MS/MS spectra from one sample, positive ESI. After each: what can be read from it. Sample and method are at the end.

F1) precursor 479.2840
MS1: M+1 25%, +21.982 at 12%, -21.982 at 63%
strong (>30%): 251.137 [C11H20N2NaO3+]
medium (5-30%): 138.053 [C5H9NNaO2+] 154.084 [C6H13NNaO2+]
Result: The ion is C22H40N4NaO6+. Likely class: Carboxylic acids and derivatives. Estimated probability 0.97. Elutes at 4.6 min. CE 32.

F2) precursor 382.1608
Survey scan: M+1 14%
strong (>30%): 120.081 [C8H10N+]
medium (5-30%): 253.118 [C12H17N2O4+ (loss of C5H7NO3)] 277.118 [C14H17N2O4+ (loss of C3H7NO3)]
weak (<5%): 84.045 84.081 86.097 [C5H12N+] 110.071 201.123 [C9H17N2O3+ (loss of C8H7NO4)] 235.108
Result: Ion C17H24N3O7+, likely [M+H]+ of C17H23N3O7; structure open. Estimated probability 1.00. Elutes at 4.8 min. CE 32.
Chance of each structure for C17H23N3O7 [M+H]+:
- NC(CCC(=O)NC(Cc1ccccc1)C(=O)NC(CO)C(=O)O)C(=O)O (in silico) (22%)
- none of these (78%)

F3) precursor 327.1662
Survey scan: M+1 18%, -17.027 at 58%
strong (>30%): 86.097 [C5H12N+] 141.102 [C7H13N2O+ (loss of C7H10N2O4)] 214.082 [C8H12N3O4+ (loss of C6H11NO)] 264.134 [C13H18N3O3+ (loss of CH5NO2)] 265.118 [C13H17N2O4+ (loss of CH6N2O)] 282.145 [C13H20N3O4+ (loss of CH3NO)] 327.167 [C14H23N4O5+ (precursor)]
medium (5-30%): 87.055 [C3H7N2O+] 114.091 [C6H12NO+] 124.040 [C6H6NO2+] 167.118 [C9H15N2O+ (loss of C5H8N2O4)] 169.060 [C7H9N2O3+ (loss of C7H14N2O2)] 170.042 193.098 [C10H13N2O2+ (loss of C4H10N2O3)] 210.124 [C10H16N3O2+ (loss of C4H7NO3)] 211.108 [C10H15N2O3+ (loss of C4H8N2O2)] 219.113 [C12H15N2O2+ (loss of C2H8N2O3)] 310.141 [C14H20N3O5+ (loss of NH3)]
Result: The ion is C14H23N4O5+. Estimated probability 0.99. Elutes at 4.6 min. CE 32.

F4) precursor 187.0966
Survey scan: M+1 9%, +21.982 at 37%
strong (>30%): 85.029 [C4H5O2+ (loss of C5H10O2)]
weak (<5%): 57.070 72.081 142.087 172.992 187.096 [C9H15O4+ (precursor)]
Result: The ion is C9H15O4+. Estimated probability 0.94. Elutes at 4.9 min. CE 32.
Chance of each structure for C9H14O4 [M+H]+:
- (5-oxooxolan-3-yl) 3-methylbutanoate, CC(C)CC(=O)OC1COC(=O)C1 (18%)
- (5-oxooxolan-3-yl) 2-methylbutanoate, CCC(C)C(=O)OC1COC(=O)C1 (4%)
- (5-oxooxolan-3-yl) pentanoate, CCCCC(=O)OC1COC(=O)C1 (3%)
- none of these (75%)

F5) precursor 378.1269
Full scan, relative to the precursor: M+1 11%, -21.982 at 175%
strong (>30%): 378.128 [C15H21N3NaO7+ (precursor)]
medium (5-30%): 84.081 [C5H10N+] 86.096 [C5H12N+] 110.071 [C5H8N3+] 138.053 [C5H9NNaO2+] 235.071 [C11H11N2O4+ (loss of C4H10NNaO3)] 263.064 [C10H12N2NaO5+ (loss of C5H9NO2)] 281.075 [C10H14N2NaO6+ (loss of C5H7NO)]
Result: Ion C15H21N3NaO7+, likely [M+Na]+ of C15H21N3O7; structure open. Estimated probability 0.95. Elutes at 4.6 min. CE 32.
Chance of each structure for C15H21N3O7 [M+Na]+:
- O=C(O)CCC(NC(=O)C1CCC(=O)N1)C(=O)N1CCCC1C(=O)O (in silico) (20%)
- none of these (80%)

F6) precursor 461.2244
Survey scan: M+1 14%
strong (>30%): 70.066 [C4H8N+] 72.081 [C4H10N+] 84.045 [C4H6NO+] 110.071 [C5H8N3+] 148.060 [C5H10NO4+] 187.109 [C8H15N2O3+] 215.103 [C9H15N2O4+] 247.129 [C10H19N2O5+]
medium (5-30%): 84.081 [C5H10N+] 86.097 [C5H12N+] 129.103 [C6H13N2O+] 141.067 [C6H9N2O2+] 159.077 [C6H11N2O3+] 187.072 [C7H11N2O4+] 187.144 [C9H19N2O2+] 201.125 314.173 [C16H26O6+•] 373.080
Result: Ion C19H33N4O9+, likely [M+H]+ of C19H32N4O9; structure open. Likely class: Polypeptides. Estimated probability 0.97. Elutes at 4.6 min. CE 32.

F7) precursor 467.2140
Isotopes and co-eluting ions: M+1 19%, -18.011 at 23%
strong (>30%): 86.096 [C5H12N+] 136.076 [C8H10NO+] 251.103 [C12H15N2O4+]
medium (5-30%): 70.066 [C4H8N+] 72.081 [C4H10N+] 84.081 [C5H10N+] 90.055 [C3H8NO2+] 110.071 [C5H8N3+] 129.102 [C6H13N2O+] 147.077 [C5H11N2O3+] 229.118 [C10H17N2O4+] 237.134 239.102 [C11H15N2O4+] 279.097 [C13H15N2O5+ (loss of C8H16N2O3)] 354.126 364.185 392.185 467.212 [C21H31N4O8+ (precursor)]
Result: Ion C21H31N4O8+, likely [M+H]+ of C21H30N4O8; structure open. Likely class: Polypeptides. Estimated probability 0.99. Elutes at 5.0 min. CE 32.

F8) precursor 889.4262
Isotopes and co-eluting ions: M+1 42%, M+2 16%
strong (>30%): 72.081 [C4H10N+] 84.081 [C5H10N+] 129.102 [C6H13N2O+] 239.151 [C11H19N4O2+] 240.135 [C11H18N3O3+] 355.161 889.428 [C36H61N10O16+ (precursor)]
medium (5-30%): 84.044 [C4H6NO+] 101.071 [C4H9N2O+] 226.118 [C10H16N3O3+] 227.063 284.088 [C11H14N3O6+] 337.150 [C14H25O9+] 361.207 373.173 383.157 645.357 871.417 [C36H59N10O15+ (loss of H2O)]
Result: Ion C36H61N10O16+, likely [M+H]+ of C36H60N10O16; structure open. Likely class: Carboxylic acids and derivatives. Estimated probability 0.98. Elutes at 4.7 min. CE 32.

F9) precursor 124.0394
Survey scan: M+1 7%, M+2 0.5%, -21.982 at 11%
strong (>30%): 68.050 [C4H6N+ (loss of C2O2)] 69.033 [C4H5O+ (loss of C2HNO)] 96.044 [C5H6NO+ (loss of CO)] 124.039 [C6H6NO2+ (precursor)]
medium (5-30%): 53.002 [C3HO+ (loss of C3H5NO)] 78.034 [C5H4N+ (loss of CH2O2)] 80.013 [C4H2NO+ (loss of C2H4O)] 82.917 94.939 98.023 [C4H4NO2+ (loss of C2H2)]
Result: The ion is C6H6NO2+. Possibly formed in the source. Estimated probability 0.97. Elutes at 4.6 min. CE 32.

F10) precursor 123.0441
strong (>30%): 81.070 95.049 [C6H7O+ (loss of CO)] 123.041
medium (5-30%): 53.039 [C4H5+ (loss of C3H2O2)] 67.054 [C5H7+ (loss of C2O2)] 79.054 [C6H7+ (loss of CO2)] 90.903 95.086 96.044 99.003 106.943 108.959 113.019
weak (<5%): 72.937 80.993 97.008 108.914 112.040
Result: The ion is C7H7O2+. Possibly formed in the source. Estimated probability 1.00. Elutes at 4.7 min. CE 32.

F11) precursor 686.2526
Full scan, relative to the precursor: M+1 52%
strong (>30%): 110.071 [C5H8N3+] 253.093
medium (5-30%): 156.077 [C6H10N3O2+] 181.108 225.099 [C9H13N4O3+] 235.082 349.126 [C14H17N6O5+] 350.109 367.136 [C14H19N6O6+] 457.184 482.162 [C18H24N7O9+] 686.256 [C29H36N9O11+ (precursor)]
weak (<5%): 138.067 [C6H8N3O+] 236.067 263.077 332.100 368.120 465.134 [C13H21N8O11+]
Result: Ion C29H36N9O11+, likely [M+H]+ of C29H35N9O11; structure open. Likely class: Polypeptides. Estimated probability 0.99. Elutes at 4.6 min. CE 32.
Chance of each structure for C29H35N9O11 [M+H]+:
- NC(=O)CC(N)C(=O)NC(CC(=O)O)C(=O)NC(Cc1cnc[nH]1)C(=O)NC(CC(=O)O)C(=O)NC(Cc1c[nH]c2ccccc12)C(=O)O (in silico) (11%)
- none of these (89%)

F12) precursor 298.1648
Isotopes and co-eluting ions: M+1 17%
strong (>30%): 137.060 [C8H9O2+ (loss of C7H15NO3)] 298.165 [C15H24NO5+ (precursor)]
medium (5-30%): 155.070 [C8H11O3+ (loss of C7H13NO2)]
weak (<5%): 60.081 [C3H10N+] 81.070 85.029 [C4H5O2+] 109.065 144.102 [C7H14NO2+ (loss of C8H10O3)] 239.093 282.051
Result: The ion is C15H24NO5+. Estimated probability 0.99. Elutes at 4.6 min. CE 32.

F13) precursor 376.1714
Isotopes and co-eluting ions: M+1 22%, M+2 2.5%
strong (>30%): 181.061 [C8H9N2O3+ (loss of C7H17NO5)] 217.082 [C8H13N2O5+ (loss of C7H13NO3)] 245.077 [C9H13N2O6+ (loss of C6H13NO2)]
medium (5-30%): 84.045 [C4H6NO+] 86.096 [C5H12N+] 88.039 [C3H6NO2+] 102.055 [C4H8NO2+] 132.102 [C6H14NO2+] 154.050 [C7H8NO3+] 157.061 [C6H9N2O3+] 172.060 [C7H10NO4+] 185.056 [C7H9N2O4+ (loss of C8H17NO4)] 197.129 [C10H17N2O2+ (loss of C5H9NO6)] 199.071 [C8H11N2O4+ (loss of C7H15NO4)] 243.134 [C11H19N2O4+ (loss of C4H7NO4)]
weak (<5%): 98.024 [C4H4NO2+] 139.050 200.054
Result: Ion C15H26N3O8+, likely [M+H]+ of C15H25N3O8; structure open. Likely class: Polypeptides. Estimated probability 1.00. Elutes at 4.8 min. CE 32.
Chance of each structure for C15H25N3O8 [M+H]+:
- Asp-Glu-Leu, CC(C)CC(NC(=O)C(CCC(=O)O)NC(=O)C(N)CC(=O)O)C(=O)O (10%)
- Asp-Glu-Ile, CCC(C)C(NC(=O)C(CCC(=O)O)NC(=O)C(N)CC(=O)O)C(=O)O (7%)
- Glu-Asp-Ile, CCC(C)C(NC(=O)C(CC(=O)O)NC(=O)C(N)CCC(=O)O)C(=O)O (4%)
- none of these (79%)

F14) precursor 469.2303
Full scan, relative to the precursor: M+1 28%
strong (>30%): 72.081 [C4H10N+] 84.081 [C5H10N+] 86.097 [C5H12N+] 110.072 [C5H8N3+] 129.103 [C6H13N2O+] 136.077 [C8H10NO+]
medium (5-30%): 70.065 [C4H8N+] 84.044 [C4H6NO+] 131.053 141.067 147.077 [C5H11N2O3+] 173.130 201.124 [C9H17N2O3+] 269.115
Result: Ion C21H33N4O8+, likely [M+H]+ of C21H32N4O8; structure open. Likely class: Polypeptides. Estimated probability 0.96. Elutes at 5.2 min. CE 32.

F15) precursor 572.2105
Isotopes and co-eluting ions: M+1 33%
strong (>30%): 110.071 [C5H8N3+] 253.093
medium (5-30%): 136.087 [C7H10N3+] 165.077 [C7H9N4O+] 166.061 [C7H8N3O2+] 180.077 [C8H10N3O2+] 190.061 [C9H8N3O2+] 207.088 [C9H11N4O2+] 208.072 [C9H10N3O3+] 225.098 [C9H13N4O3+] 235.082 [C10H11N4O3+] 236.067 [C10H10N3O4+] 350.109 [C14H16N5O6+] 368.120 [C14H18N5O7+] 572.210 [C25H30N7O9+ (precursor)]
weak (<5%): 386.131 457.182 554.200
Result: Ion C25H30N7O9+, likely [M+H]+ of C25H29N7O9; structure open. Likely class: Polypeptides. Estimated probability 1.00. Elutes at 4.8 min. CE 32.
Chance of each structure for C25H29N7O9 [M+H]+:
- NC(CC(=O)O)C(=O)NC(Cc1cnc[nH]1)C(=O)NC(CC(=O)O)C(=O)NC(Cc1c[nH]c2ccccc12)C(=O)O (in silico) (22%)
- none of these (78%)

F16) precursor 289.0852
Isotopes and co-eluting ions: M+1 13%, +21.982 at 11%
strong (>30%): 116.071 [C5H10NO2+ (loss of C6H7NO3S)] 243.080 [C10H15N2O3S+ (loss of CH2O2)] 289.085 [C11H17N2O5S+ (precursor)]
medium (5-30%): 70.065 [C4H8N+] 100.022 [C4H6NS+ (loss of C7H11NO5)] 146.027 [C5H8NO2S+ (loss of C6H9NO3)] 156.048 [C7H10NOS+ (loss of C4H7NO4)] 197.075 [C9H13N2OS+ (loss of C2H4O4)] 202.054 [C8H12NO3S+ (loss of C3H5NO2)]
weak (<5%): 85.065 [C5H9O+] 86.068
Result: Ion C11H17N2O5S+, likely [M+H]+ of C11H16N2O5S; structure open. Estimated probability 0.99. Elutes at 4.8 min. CE 32.
Chance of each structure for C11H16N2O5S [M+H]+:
- CC1(C(=O)O)NC(C(=O)N2CCCC2C(=O)O)CS1 (in silico) (6%)
- O=C(O)C1CSCC(C(=O)N2CCCC2C(=O)O)N1 (in silico) (5%)
- none of these (89%)

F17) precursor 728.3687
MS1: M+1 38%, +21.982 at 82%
strong (>30%): 70.065 [C4H8N+] 728.368 [C35H48F2N9O6+ (precursor)]
medium (5-30%): 72.081 [C4H10N+] 112.087 [C5H10N3+] 115.087 [C5H11N2O+] 209.103 [C9H13N4O2+] 226.131 229.155 [C11H21N2O3+] 230.074 239.149 [C10H23O6+] 309.144 369.156 [C19H21N4O4+] 386.179 472.228 486.269 499.300 500.213 514.262
Result: Formula only (level 4): C35H47F2N9O6, [M+H]+. Elutes at 5.1 min. CE 32.

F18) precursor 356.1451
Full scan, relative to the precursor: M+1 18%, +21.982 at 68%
strong (>30%): 116.071 [C5H10NO2+]
medium (5-30%): 70.065 [C4H8N+] 84.045 [C4H6NO+] 195.077 [C9H11N2O3+ (loss of C6H11NO4)] 213.087 [C9H13N2O4+ (loss of C6H9NO3)] 241.083 [C10H13N2O5+ (loss of C5H9NO2)]
weak (<5%): 84.081 102.055 [C4H8NO2+] 167.083 227.103
Result: Ion C15H22N3O7+, likely [M+H]+ of C15H21N3O7; structure open. Estimated probability 0.73. Elutes at 4.6 min. CE 32.
Chance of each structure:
- Glu-Glu-Pro, NC(CCC(=O)O)C(=O)NC(CCC(=O)O)C(=O)N1CCCC1C(=O)O as [M+H-H2O]+ (18%)
- O=C(O)CCC(NC(=O)C1CCC(=O)N1)C(=O)N1CCCC1C(=O)O as [M+H]+ (in silico) (13%)
- none of these (69%)

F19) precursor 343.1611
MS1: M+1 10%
strong (>30%): 87.055 [C3H7N2O+] 201.123 [C9H17N2O3+ (loss of C5H6N2O3)]
medium (5-30%): 86.096 [C5H12N+] 88.039 [C3H6NO2+] 141.102 [C7H13N2O+] 156.102 [C8H14NO2+ (loss of C6H9N3O4)] 183.113 [C9H15N2O2+ (loss of C5H8N2O4)] 229.118 [C10H17N2O4+ (loss of C4H6N2O2)]
weak (<5%): 70.029 138.091 184.097 228.134 [C10H18N3O3+ (loss of C4H5NO3)] 343.161 [C14H23N4O6+ (precursor)]
Result: Best ion formula, uncertain: C14H23N4O6+. Estimated probability 0.81. Elutes at 4.6 min. CE 32.

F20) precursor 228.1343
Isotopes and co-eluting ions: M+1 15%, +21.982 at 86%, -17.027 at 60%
strong (>30%): 86.097 [C5H12N+ (loss of C5H6N2O3)] 116.071 [C5H10NO2+ (loss of C5H8N2O)]
medium (5-30%): 70.065 [C4H8N+ (loss of C6H10N2O3)] 169.097 [C8H13N2O2+ (loss of C2H5NO)] 183.913 211.108 [C10H15N2O3+ (loss of NH3)]
weak (<5%): 69.070 72.081 113.034 141.103 [C7H13N2O+ (loss of C3H5NO2)] 168.925 183.114 203.939
Result: The ion is C10H18N3O3+. Likely class: Carboxylic acids and derivatives. Estimated probability 0.95. Elutes at 4.9 min. CE 32.
Chance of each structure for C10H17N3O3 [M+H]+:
- CC(C)CC1NC(=O)C(CC(N)=O)NC1=O (16%)
- Cordycedipeptide A, CCC(C)C1NC(=O)C(CC(N)=O)NC1=O (8%)
- none of these (76%)

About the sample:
MS platform: Thermo Q Exactive HF-X Orbitrap
Study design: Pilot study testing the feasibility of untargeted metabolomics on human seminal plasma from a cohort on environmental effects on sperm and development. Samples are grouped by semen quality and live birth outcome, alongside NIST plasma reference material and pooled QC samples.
Run type: pooled QC
Sample: chromatography: Reversed phase; Acquity UPLC HSS T3 C18 (100 x 2.1mm, 1.8um); material: Seminal plasma
Dataset: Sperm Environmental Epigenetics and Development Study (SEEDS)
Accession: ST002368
